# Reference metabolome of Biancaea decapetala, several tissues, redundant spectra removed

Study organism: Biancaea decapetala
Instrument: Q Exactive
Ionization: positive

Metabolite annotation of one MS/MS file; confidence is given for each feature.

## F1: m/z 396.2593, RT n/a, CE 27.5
55.055:10.1 [C4H7+]
57.071:15.0 [C4H9+]
59.050:2.2
69.034:3.0
69.071:72.1 [C5H9+]
71.050:5.6 [C4H7O+]
71.086:9.9 [C5H11+]
73.066:16.2 [C4H9O+]
85.029:11.0 [C4H5O2+]
85.102:7.1 [C6H13+]
89.060:39.5 [C4H9O2+]
91.055:3.0
97.029:5.3 [C5H5O2+]
111.084:2.0
111.117:92.9 [C8H15+]
121.065:2.9
129.128:100.0 [C8H17O+]
145.049:2.2
177.147:2.4
199.169:19.5 [C12H23O2+]
217.180:16.1 [C12H25O3+]
373.058:6.1
Call: C18H38NO8+; most likely C18H34O8 as [M+NH4]+. No structure assigned. (p = 1.00)

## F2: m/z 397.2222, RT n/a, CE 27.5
55.055:14.3 [C4H7+]
69.034:16.6 [C4H5O+]
81.034:6.3 [C5H5O+]
81.071:10.6 [C6H9+]
85.029:37.3 [C4H5O2+]
91.055:7.0 [C7H7+]
93.070:9.3 [C7H9+]
97.029:12.5 [C5H5O2+]
105.070:13.9 [C8H9+]
119.086:11.2 [C9H11+]
127.039:7.9 [C6H7O3+]
133.101:18.0 [C10H13+]
145.049:6.8 [C6H9O4+]
147.081:13.3 [C10H11O+]
149.096:11.7 [C10H13O+]
157.101:9.6 [C12H13+]
161.096:28.8 [C11H13O+]
162.104:10.3 [C11H14O+•]
179.107:15.0 [C11H15O2+]
217.159:100.0 [C15H21O+]
235.170:13.1 [C15H23O2+]
397.222:41.3 [C21H33O7+ (precursor)]
Call: Composition C21H33O7+; not identified further. (p = 1.00)

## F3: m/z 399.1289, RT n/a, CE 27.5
69.034:2.2
70.066:2.4
79.055:2.2
85.029:3.3
89.039:2.6
91.055:28.6 [C7H7+]
95.050:2.4
95.086:2.3
97.029:2.5
105.070:2.6
117.034:3.1
119.049:36.2 [C8H7O+]
119.086:2.8
121.102:3.9
132.021:3.1
145.029:3.5
147.044:29.2 [C9H7O2+]
157.040:2.9
175.039:47.4 [C10H7O3+]
177.055:6.7 [C10H9O3+]
179.070:2.4
207.065:100.0 [C11H11O4+]
Call: C18H23O10+; most likely C18H22O10 as [M+H]+. No structure assigned. (p = 0.94).
Ranked candidates for C18H22O10 [M+H]+: 3-O-sinapoylquinic acid, COc1cc(C=CC(=O)OC2CC(O)(C(=O)O)CC(O)C2O)cc(OC)c1O: 13%; 4-Sinapoylquinic acid, COc1cc(C=CC(=O)OC2C(O)CC(O)(C(=O)O)CC2O)cc(OC)c1O: 4%; other: 83%

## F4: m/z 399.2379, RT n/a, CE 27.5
67.055:4.1 [C5H7+]
69.034:13.7 [C4H5O+]
81.071:5.3 [C6H9+]
85.029:6.6 [C4H5O2+]
93.070:19.0 [C7H9+]
95.086:4.9 [C7H11+]
107.086:10.3 [C8H11+]
109.065:4.4 [C7H9O+]
109.102:19.5 [C8H13+]
111.081:6.9 [C7H11O+]
119.086:3.7
121.101:7.2 [C9H13+]
123.117:5.1 [C9H15+]
135.081:8.9 [C9H11O+]
135.117:22.6 [C10H15+]
137.096:11.5 [C9H13O+]
145.102:4.4 [C11H13+]
159.117:4.2 [C12H15+]
163.112:6.2 [C11H15O+]
177.164:4.0 [C13H21+]
201.164:6.3 [C15H21+]
219.174:100.0 [C15H23O+]
Call: C21H35O7+; most likely C21H34O7 as [M+H]+. No structure assigned. Class: Prenol lipids. (p = 0.99)

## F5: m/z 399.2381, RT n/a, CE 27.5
69.034:8.2 [C4H5O+]
81.071:3.9
85.029:5.0 [C4H5O2+]
93.071:4.4 [C7H9+]
95.086:2.8
97.065:5.0 [C6H9O+]
105.070:5.0 [C8H9+]
107.086:4.4 [C8H11+]
109.101:3.7
111.081:17.2 [C7H11O+]
119.086:3.6
121.102:4.4 [C9H13+]
133.102:3.4
135.081:2.7
135.117:3.9
145.101:3.4
147.117:6.1 [C11H15+]
163.112:6.8 [C11H15O+]
189.128:5.3 [C13H17O+]
204.151:11.9 [C14H20O+•]
219.175:100.0 [C15H23O+]
237.185:4.7 [C15H25O2+]
Call: C21H35O7+; most likely C21H34O7 as [M+H]+. No structure assigned. Class: Prenol lipids. (p = 0.97)

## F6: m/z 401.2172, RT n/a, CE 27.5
57.071:8.8 [C4H9+]
67.055:17.7 [C5H7+]
69.034:8.6 [C4H5O+]
81.071:9.3 [C6H9+]
83.050:8.8 [C5H7O+]
85.029:9.8 [C4H5O2+]
85.065:54.4 [C5H9O+]
93.070:10.5 [C7H9+]
95.086:24.4 [C7H11+]
97.066:9.5 [C6H9O+]
107.086:12.8 [C8H11+]
109.102:27.0 [C8H13+]
111.081:9.5 [C7H11O+]
119.086:16.6 [C9H11+]
123.081:13.6 [C8H11O+]
137.096:22.9 [C9H13O+]
153.091:21.6 [C9H13O2+]
155.106:14.7 [C9H15O2+]
165.091:13.1 [C10H13O2+]
183.102:26.7 [C10H15O3+]
221.154:26.8 [C14H21O2+]
239.164:100.0 [C14H23O3+]
Call: C20H33O8+; most likely C20H32O8 as [M+H]+. No structure assigned. (p = 0.84)

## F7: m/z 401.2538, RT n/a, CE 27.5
67.055:30.5 [C5H7+]
69.034:17.5 [C4H5O+]
69.071:16.4 [C5H9+]
79.055:16.0 [C6H7+]
81.071:32.7 [C6H9+]
85.029:51.4 [C4H5O2+]
85.065:42.1 [C5H9O+]
91.055:15.9 [C7H7+]
93.070:28.0 [C7H9+]
95.086:100.0 [C7H11+]
97.029:14.2 [C5H5O2+]
97.065:18.6 [C6H9O+]
105.070:21.0 [C8H9+]
107.086:35.1 [C8H11+]
109.102:32.1 [C8H13+]
119.086:38.6 [C9H11+]
121.101:39.3 [C9H13+]
133.101:14.4 [C10H13+]
147.117:22.5 [C11H15+]
203.180:46.7 [C15H23+]
221.190:23.7 [C15H25O+]
330.109:15.2
Call: C21H37O7+; most likely C21H36O7 as [M+H]+. No structure assigned. (p = 0.85)

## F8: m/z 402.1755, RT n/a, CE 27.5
57.034:4.5 [C3H5O+]
61.029:6.7 [C2H5O2+]
69.034:21.5 [C4H5O+]
73.029:6.3 [C3H5O2+]
81.034:15.4 [C5H5O+]
85.029:80.6 [C4H5O2+]
87.045:23.9 [C4H7O2+]
91.055:63.8 [C7H7+]
97.029:24.1 [C5H5O2+]
97.065:12.5 [C6H9O+]
99.045:5.0 [C5H7O2+]
109.029:11.3 [C6H5O2+]
115.039:100.0 [C5H7O3+]
127.039:41.3 [C6H7O3+]
133.050:31.8 [C5H9O4+]
139.039:9.0 [C7H7O3+]
145.050:51.8 [C6H9O4+]
163.060:9.4 [C6H11O5+]
204.183:4.6
235.096:9.8 [C13H15O4+]
259.082:13.0 [C11H15O7+]
277.092:25.6 [C11H17O8+]
Call: C18H28NO9+; most likely C18H24O9 as [M+NH4]+. No structure assigned. (p = 0.99)
